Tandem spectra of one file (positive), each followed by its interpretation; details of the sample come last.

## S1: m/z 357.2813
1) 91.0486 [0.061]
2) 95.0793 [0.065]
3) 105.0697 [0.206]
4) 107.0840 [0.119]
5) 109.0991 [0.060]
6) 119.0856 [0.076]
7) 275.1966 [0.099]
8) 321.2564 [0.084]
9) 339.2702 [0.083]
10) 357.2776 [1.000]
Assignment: Ion formula probably C24H37O2+. (p = 0.59). Retention time: 1224 s.
Fragment ions: 357.2776 = C24H37O2+ (precursor); 339.2702 = C24H35O+ loss of H2O; 321.2564 = C24H33+ loss of 2 H2O; 275.1966 = C18H27O2+ loss of C6H10; 119.0856 = C9H11+; 109.0991 = C8H13+; 107.0840 = C8H11+; 105.0697 = C8H9+

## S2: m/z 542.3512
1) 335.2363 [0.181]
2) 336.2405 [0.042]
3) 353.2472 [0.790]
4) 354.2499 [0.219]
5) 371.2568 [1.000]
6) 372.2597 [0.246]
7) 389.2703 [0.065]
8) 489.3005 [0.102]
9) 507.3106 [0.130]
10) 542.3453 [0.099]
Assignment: Likely formula C32H44O6 ([M+NH4]+, ion C32H48NO6+). Likely class: Steroids and steroid derivatives. (p = 0.96). Retention time: 1316 s.
Fragment ions: 542.3453 = C32H48NO6+ (precursor); 507.3106 = C32H43O5+ loss of H2O + NH3; 489.3005 = C32H41O4+ loss of 2 H2O + NH3; 371.2568 = C24H35O3+ loss of C8H13NO3; 353.2472 = C24H33O2+ loss of C8H15NO4; 335.2363 = C24H31O+

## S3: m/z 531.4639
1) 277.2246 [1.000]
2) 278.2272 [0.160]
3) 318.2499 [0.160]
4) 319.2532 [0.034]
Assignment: The ion is C30H60N4NaO2+. Another ion of the same compound would help confirm this. (p = 0.96). Retention time: 1377 s.
Fragment ions: 318.2499 = C17H33N3NaO+

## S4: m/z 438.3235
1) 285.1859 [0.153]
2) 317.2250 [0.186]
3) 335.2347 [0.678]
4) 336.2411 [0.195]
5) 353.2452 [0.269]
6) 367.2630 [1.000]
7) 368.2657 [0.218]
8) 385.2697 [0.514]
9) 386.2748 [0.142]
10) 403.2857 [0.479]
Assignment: Likely formula C25H40O5 ([M+NH4]+, ion C25H44NO5+). Likely class: Steroids and steroid derivatives. (p = 0.98). Retention time: 1118 s.
Structure candidates for C25H40O5 [M+NH4]+, most likely first: COC(=O)CCC(C)C1CCC2C3C(=O)CC4CC(O)CCC4(C)C3CC(O)C12C (0.43); something else (0.57)
Fragment ions: 403.2857 = C25H39O4+ loss of H2O + NH3; 385.2697 = C25H37O3+ loss of 2 H2O + NH3; 367.2630 = C25H35O2+ loss of H9NO3; 353.2452 = C24H33O2+ loss of CH11NO3; 335.2347 = C24H31O+ loss of CH13NO4

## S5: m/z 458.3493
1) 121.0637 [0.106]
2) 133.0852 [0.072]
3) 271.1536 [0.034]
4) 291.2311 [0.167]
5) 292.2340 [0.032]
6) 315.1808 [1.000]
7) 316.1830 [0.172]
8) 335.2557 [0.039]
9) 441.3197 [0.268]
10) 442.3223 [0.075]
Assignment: Likely formula C25H44O6 ([M+NH4]+, ion C25H48NO6+). (p = 0.93). Retention time: 1555 s.
Structure candidates for C25H44O6 [M+NH4]+, most likely first: CCCCCCC(C)(C)c1ccc(OCCOCCOCCOCCOCCO)cc1 (0.26); CCCCCCCCCc1ccc(OCCOCCOCCOCCOCCO)cc1 (0.11); CCCCCC(C)(CC)c1ccc(OCCOCCOCCOCCOCCO)cc1 (0.04); something else (0.59)
Fragment ions: 441.3197 = C25H45O6+ loss of NH3; 315.1808 = C16H27O6+ loss of C9H21N; 121.0637 = C8H9O+

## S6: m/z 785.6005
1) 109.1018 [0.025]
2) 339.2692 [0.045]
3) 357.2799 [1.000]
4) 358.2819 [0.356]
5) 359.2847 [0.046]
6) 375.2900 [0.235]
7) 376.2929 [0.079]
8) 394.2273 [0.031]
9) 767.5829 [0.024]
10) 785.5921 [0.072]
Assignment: The ion is C48H81O8+. Likely class: Steroids and steroid derivatives. (p = 1.00). Retention time: 1223 s.
Structure candidates for C24H40O4 [2M+H]+, most likely first: ChenoDeoxyCholic acid, CC(CCC(=O)O)C1CCC2C3C(O)CC4CC(O)CCC4(C)C3CCC12C (0.30); Hyodeoxycholic acid, CC(CCC(=O)O)C1CCC2C3CC(O)C4CC(O)CCC4(C)C3CCC12C (0.06); something else (0.64)
Fragment ions: 785.5921 = C48H81O8+ (precursor); 375.2900 = C24H39O3+; 357.2799 = C24H37O2+; 339.2692 = C24H35O+

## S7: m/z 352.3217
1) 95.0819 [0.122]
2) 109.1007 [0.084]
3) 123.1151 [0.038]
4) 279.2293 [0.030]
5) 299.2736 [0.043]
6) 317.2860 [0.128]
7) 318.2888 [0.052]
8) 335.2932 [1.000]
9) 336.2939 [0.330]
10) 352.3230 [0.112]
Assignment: The ion is C22H42NO2+. (p = 1.00). Retention time: 1667 s.
Fragment ions: 352.3230 = C22H42NO2+ (precursor); 335.2932 = C22H39O2+ loss of NH3; 299.2736 = C22H35+ loss of 2 H2O + NH3; 109.1007 = C8H13+

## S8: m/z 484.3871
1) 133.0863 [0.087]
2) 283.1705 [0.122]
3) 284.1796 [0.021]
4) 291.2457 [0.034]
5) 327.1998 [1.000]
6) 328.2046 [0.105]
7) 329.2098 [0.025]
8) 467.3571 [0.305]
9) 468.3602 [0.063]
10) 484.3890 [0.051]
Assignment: Likely formula C24H50O8 ([M+NH4]+, ion C24H54NO8+). Likely class: Organooxygen compounds. (p = 0.96). Retention time: 1403 s.
Structure candidates for C24H50O8 [M+NH4]+, most likely first: CCCCCCCCCCOCCOCCOCCOCCOCCOCCOCCO (0.49); CC(C)CCCCCCCOCCOCCOCCOCCOCCOCCOCCO (0.10); something else (0.41)
Fragment ions: 467.3571 = C24H51O8+ loss of NH3; 327.1998 = C14H31O8+ loss of C10H23N; 283.1705 = C12H27O7+; 133.0863 = C6H13O3+

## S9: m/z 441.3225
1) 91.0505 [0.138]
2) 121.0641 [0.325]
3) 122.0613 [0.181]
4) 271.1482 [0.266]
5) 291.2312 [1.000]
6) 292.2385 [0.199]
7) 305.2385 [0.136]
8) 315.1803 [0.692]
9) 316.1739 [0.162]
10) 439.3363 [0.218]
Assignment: The ion is C25H45O6+. Another ion of the same compound would help confirm this. (p = 0.90). Retention time: 1556 s.
Fragment ions: 315.1803 = C16H27O6+ loss of C9H18; 291.2312 = C19H31O2+ loss of C6H14O4; 121.0641 = C8H9O+

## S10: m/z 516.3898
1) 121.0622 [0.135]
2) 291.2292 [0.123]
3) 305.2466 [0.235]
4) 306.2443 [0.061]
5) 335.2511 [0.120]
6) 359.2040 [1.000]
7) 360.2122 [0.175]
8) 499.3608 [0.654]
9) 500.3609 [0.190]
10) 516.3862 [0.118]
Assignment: Likely formula C28H50O7 ([M+NH4]+, ion C28H54NO7+). (p = 0.97). Retention time: 1601 s.
Structure candidates for C28H50O7 [M+NH4]+, most likely first: CCCCCCCCCCc1ccc(OCCOCCOCCOCCOCCOCCO)cc1 (0.19); something else (0.81)
Fragment ions: 516.3862 = C28H54NO7+ (precursor); 500.3609 = C27H50NO7+ loss of CH4; 499.3608 = C28H51O7+ loss of NH3; 359.2040 = C18H31O7+ loss of C10H23N

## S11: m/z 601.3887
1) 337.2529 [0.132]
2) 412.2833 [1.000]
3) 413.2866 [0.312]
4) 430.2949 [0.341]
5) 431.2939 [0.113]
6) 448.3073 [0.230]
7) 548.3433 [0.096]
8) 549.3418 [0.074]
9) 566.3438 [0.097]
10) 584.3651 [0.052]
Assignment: Likely formula C34H49NO7 ([M+NH4]+, ion C34H53N2O7+). Likely class: Steroids and steroid derivatives. (p = 0.96). Retention time: 1256 s.
Structure candidates for C34H49NO7 [M+NH4]+, most likely first: CC(CCC(=O)NCC(=O)O)C1CCC2C3C(O)CC4CC(OC(=O)Cc5ccccc5)CCC4(C)C3CC(O)C12C (in silico) (0.09); CC(CCC(=O)NCC(=O)O)C1CCC2C3C(O)CC4CC(O)CCC4(C)C3CC(OC(=O)Cc3ccccc3)C12C (in silico) (0.05); something else (0.86)
Fragment ions: 566.3438 = C34H48NO6+ loss of H2O + NH3; 431.2939 = C23H43O7+ loss of C11H10N2; 430.2949 = C26H40NO4+ loss of C8H13NO3; 412.2833 = C26H38NO3+ loss of C8H15NO4; 337.2529 = C24H33O+

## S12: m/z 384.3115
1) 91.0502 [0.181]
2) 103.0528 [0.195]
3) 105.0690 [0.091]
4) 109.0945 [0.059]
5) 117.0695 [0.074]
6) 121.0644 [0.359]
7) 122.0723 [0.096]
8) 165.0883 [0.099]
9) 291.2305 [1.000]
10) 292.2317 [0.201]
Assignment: Likely formula C22H38O4 ([M+NH4]+, ion C22H42NO4+). (p = 0.92). Retention time: 1638 s.
Structure candidates for C22H38O4 [M+NH4]+, most likely first: 1-[2-[2-(2-methoxyethoxy)ethoxy]ethoxy]-4-nonylbenzene, CCCCCCCCCc1ccc(OCCOCCOCCOC)cc1 (0.46); something else (0.54)
Fragment ions: 291.2305 = C19H31O2+ loss of C3H11NO2; 121.0644 = C8H9O+; 117.0695 = C9H9+; 105.0690 = C8H9+; 103.0528 = C8H7+

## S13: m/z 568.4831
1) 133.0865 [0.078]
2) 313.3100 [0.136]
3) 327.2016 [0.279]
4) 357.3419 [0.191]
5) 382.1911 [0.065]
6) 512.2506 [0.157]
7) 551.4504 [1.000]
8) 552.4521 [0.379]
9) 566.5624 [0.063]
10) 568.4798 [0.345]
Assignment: Likely formula C30H62O8 ([M+NH4]+, ion C30H66NO8+). Likely class: Organooxygen compounds. (p = 0.93). Retention time: 1979 s.
Structure candidates for C30H62O8 [M+NH4]+, most likely first: CCCCCCCCCCCCCCCCOCCOCCOCCOCCOCCOCCOCCO (0.52); CCCCCCCCC(CCCCCC)COCCOCCOCCOCCOCCOCCOCCO (0.04); something else (0.44)
Fragment ions: 568.4798 = C30H66NO8+ (precursor); 551.4504 = C30H63O8+ loss of NH3; 327.2016 = C14H31O8+

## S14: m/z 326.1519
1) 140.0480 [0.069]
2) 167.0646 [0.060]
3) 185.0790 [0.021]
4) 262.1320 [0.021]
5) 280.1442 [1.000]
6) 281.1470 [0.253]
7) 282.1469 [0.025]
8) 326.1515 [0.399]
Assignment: Likely formula C18H19N3O3 ([M+H]+, ion C18H20N3O3+). (p = 1.00). Retention time: 1198 s.
Structure candidates for C18H19N3O3 [M+H]+, most likely first: CC(C)CC(NC(=O)c1cc2c(cn1)[nH]c1ccccc12)C(=O)O (0.09); CCC(C)C(NC(=O)c1cc2c(cn1)[nH]c1ccccc12)C(=O)O (0.05); something else (0.86)
Fragment ions: 326.1515 = C18H20N3O3+ (precursor); 280.1442 = C17H18N3O+ loss of CH2O2; 140.0480 = C10H6N+ loss of C8H14N2O3

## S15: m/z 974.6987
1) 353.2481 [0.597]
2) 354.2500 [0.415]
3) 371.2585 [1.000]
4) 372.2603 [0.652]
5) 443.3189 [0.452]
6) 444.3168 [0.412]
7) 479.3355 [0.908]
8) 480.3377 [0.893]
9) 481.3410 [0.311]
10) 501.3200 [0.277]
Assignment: Likely formula C28H46O6 ([2M+NH4]+, ion C56H96NO12+). Likely class: Steroids and steroid derivatives. Another ion of the same compound would help confirm this. (p = 0.90). Retention time: 1313 s.
Fragment ions: 479.3355 = C28H47O6+; 371.2585 = C24H35O3+; 354.2500 = C16H36NO7+

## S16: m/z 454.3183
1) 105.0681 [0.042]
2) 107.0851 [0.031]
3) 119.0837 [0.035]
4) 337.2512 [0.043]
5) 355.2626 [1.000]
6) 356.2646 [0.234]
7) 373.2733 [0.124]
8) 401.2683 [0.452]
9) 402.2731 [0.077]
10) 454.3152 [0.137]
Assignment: Likely formula C25H40O6 ([M+NH4]+, ion C25H44NO6+). Likely class: Steroids and steroid derivatives. (p = 0.98). Retention time: 1168 s.
Structure candidates for C25H40O6 [M+NH4]+, most likely first: CC(CCC(=O)O)C1CCC2C3C(O)CC4CC(OC=O)CCC4(C)C3CC(O)C12C (in silico) (0.08); CC(CC(C(=O)O)C(=O)O)C1CCC2C3CCC4CC(O)CCC4(C)C3CC(O)C12C (0.06); something else (0.86)
Fragment ions: 454.3152 = C25H44NO6+ (precursor); 401.2683 = C25H37O4+ loss of 2 H2O + NH3; 373.2733 = C24H37O3+ loss of CH7NO3; 355.2626 = C24H35O2+ loss of CH9NO4; 337.2512 = C24H33O+ loss of CH11NO5; 105.0681 = C8H9+

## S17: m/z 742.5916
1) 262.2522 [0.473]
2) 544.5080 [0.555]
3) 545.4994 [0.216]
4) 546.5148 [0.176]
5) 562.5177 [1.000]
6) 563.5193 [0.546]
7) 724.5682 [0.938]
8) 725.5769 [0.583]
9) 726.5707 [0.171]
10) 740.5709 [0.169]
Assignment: Likely formula C42H79NO9 ([M+H]+, ion C42H80NO9+). Likely class: Sphingolipids. (p = 0.92). Retention time: 1953 s.
Fragment ions: 724.5682 = C42H78NO8+ loss of H2O; 563.5193 = C40H67O+ loss of C2H13NO8; 562.5177 = C36H68NO3+ loss of C6H12O6; 544.5080 = C36H66NO2+ loss of C6H14O7; 262.2522 = C18H32N+

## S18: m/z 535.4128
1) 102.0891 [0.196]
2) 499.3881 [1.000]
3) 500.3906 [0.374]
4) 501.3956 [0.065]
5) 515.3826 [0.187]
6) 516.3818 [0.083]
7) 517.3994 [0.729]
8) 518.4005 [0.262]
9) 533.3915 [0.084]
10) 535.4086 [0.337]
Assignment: Likely formula C31H54N2O5 ([M+H]+, ion C31H55N2O5+). Likely class: Steroids and steroid derivatives. (p = 0.91). Retention time: 1081 s.
Structure candidates for C31H54N2O5 [M+H]+, most likely first: CC(=O)N(O)CCCCCNC(=O)CCC(C)C1CCC2C3C(O)CC4CC(O)CCC4(C)C3CCC12C (in silico) (0.06); CC(=O)N(O)CCCCCNC(=O)CCC(C)C1CCC2C3CCC4CC(O)CCC4(C)C3CC(O)C12C (in silico) (0.05); something else (0.89)
Fragment ions: 535.4086 = C31H55N2O5+ (precursor); 517.3994 = C31H53N2O4+ loss of H2O; 499.3881 = C31H51N2O3+ loss of 2 H2O; 102.0891 = C5H12NO+

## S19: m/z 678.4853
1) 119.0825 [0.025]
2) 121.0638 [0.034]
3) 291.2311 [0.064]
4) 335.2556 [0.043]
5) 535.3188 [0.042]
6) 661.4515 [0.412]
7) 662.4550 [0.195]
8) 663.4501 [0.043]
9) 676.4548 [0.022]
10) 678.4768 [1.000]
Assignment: Likely formula C35H64O11 ([M+NH4]+, ion C35H68NO11+). (p = 0.91). Retention time: 1497 s.
Structure candidates for C35H64O11 [M+NH4]+, most likely first: CCCCCCCCCc1ccc(OCCOCCOCCOCCOCCOCCOCCOCCOCCOCCO)cc1 (0.49); CC(C)CCCCCCc1ccc(OCCOCCOCCOCCOCCOCCOCCOCCOCCOCCO)cc1 (0.04); CCCCCCCCCc1ccccc1OCCOCCOCCOCCOCCOCCOCCOCCOCCOCCO (0.04); CC(C)C(C)CC(C)(C)c1ccc(OCCOCCOCCOCCOCCOCCOCCOCCOCCOCCO)cc1 (0.04); CCCCCCC(C)(C)c1ccc(OCCOCCOCCOCCOCCOCCOCCOCCOCCOCCO)cc1 (0.04); something else (0.35)
Fragment ions: 678.4768 = C35H68NO11+ (precursor); 661.4515 = C35H65O11+ loss of NH3; 335.2556 = C21H35O3+; 291.2311 = C19H31O2+; 121.0638 = C8H9O+

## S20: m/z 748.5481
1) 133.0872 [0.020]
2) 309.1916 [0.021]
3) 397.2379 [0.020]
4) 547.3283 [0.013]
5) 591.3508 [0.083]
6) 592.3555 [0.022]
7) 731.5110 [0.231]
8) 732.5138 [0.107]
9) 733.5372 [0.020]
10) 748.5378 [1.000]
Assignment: The ion is C36H78NO14+. Likely class: Organooxygen compounds. (p = 0.98). Retention time: 1378 s.
Fragment ions: 748.5378 = C36H78NO14+ (precursor); 731.5110 = C36H75O14+ loss of NH3; 591.3508 = C26H55O14+ loss of C10H23N; 547.3283 = C24H51O13+

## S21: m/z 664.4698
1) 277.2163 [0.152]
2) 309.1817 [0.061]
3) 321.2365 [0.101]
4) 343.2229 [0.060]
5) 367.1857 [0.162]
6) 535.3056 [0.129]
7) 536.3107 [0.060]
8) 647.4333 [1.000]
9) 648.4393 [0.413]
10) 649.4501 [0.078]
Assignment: Likely formula C34H62O11 ([M+NH4]+, ion C34H66NO11+). (p = 0.91). Retention time: 1415 s.
Structure candidates for C34H62O11 [M+NH4]+, most likely first: Oxtoxynol-10, CC(C)(C)CC(C)(C)c1ccc(OCCOCCOCCOCCOCCOCCOCCOCCOCCOCCO)cc1 (0.48); CCCCCC(C)(C)c1ccc(OCCOCCOCCOCCOCCOCCOCCOCCOCCOCCO)cc1 (0.07); CCCCCCCCc1ccc(OCCOCCOCCOCCOCCOCCOCCOCCOCCOCCO)cc1 (0.04); CCCCCCCCc1ccccc1OCCOCCOCCOCCOCCOCCOCCOCCOCCOCCO (0.04); something else (0.37)
Fragment ions: 647.4333 = C34H63O11+ loss of NH3; 535.3056 = C26H47O11+ loss of C8H19N; 343.2229 = C22H31O3+; 309.1817 = C21H25O2+; 277.2163 = C18H29O2+

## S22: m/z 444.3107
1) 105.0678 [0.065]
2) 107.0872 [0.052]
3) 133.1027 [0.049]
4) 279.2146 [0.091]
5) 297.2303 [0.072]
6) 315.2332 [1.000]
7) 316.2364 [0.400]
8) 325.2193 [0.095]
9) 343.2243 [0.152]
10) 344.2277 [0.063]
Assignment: The ion is C27H42NO4+. Another ion of the same compound would help confirm this. (p = 0.92). Retention time: 1181 s.
Fragment ions: 343.2243 = C22H31O3+ loss of C5H11NO; 315.2332 = C21H31O2+ loss of C6H11NO2; 105.0678 = C8H9+

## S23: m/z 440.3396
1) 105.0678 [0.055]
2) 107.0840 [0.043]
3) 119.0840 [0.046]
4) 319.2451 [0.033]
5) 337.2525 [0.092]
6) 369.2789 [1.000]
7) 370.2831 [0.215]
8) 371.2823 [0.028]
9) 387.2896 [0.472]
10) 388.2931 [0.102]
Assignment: The ion is C25H46NO5+. Likely class: Steroids and steroid derivatives. (p = 1.00). Retention time: 1223 s.
Fragment ions: 387.2896 = C25H39O3+ loss of 2 H2O + NH3; 369.2789 = C25H37O2+ loss of H9NO3; 337.2525 = C24H33O+ loss of CH13NO4; 119.0840 = C9H11+; 107.0840 = C8H11+; 105.0678 = C8H9+

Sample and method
Species: Streptomyces
Acquired on: micrOTOF-Q II
Preparation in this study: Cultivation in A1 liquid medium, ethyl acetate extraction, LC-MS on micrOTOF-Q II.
Method: micrOTOF-Q II
Material: bacterial culture extract
Medium: A1 liquid medium
Strain: BRB-033
Extract: ethyl acetate
Data set: Marine Bacteria from Sao / Brazil
Accession: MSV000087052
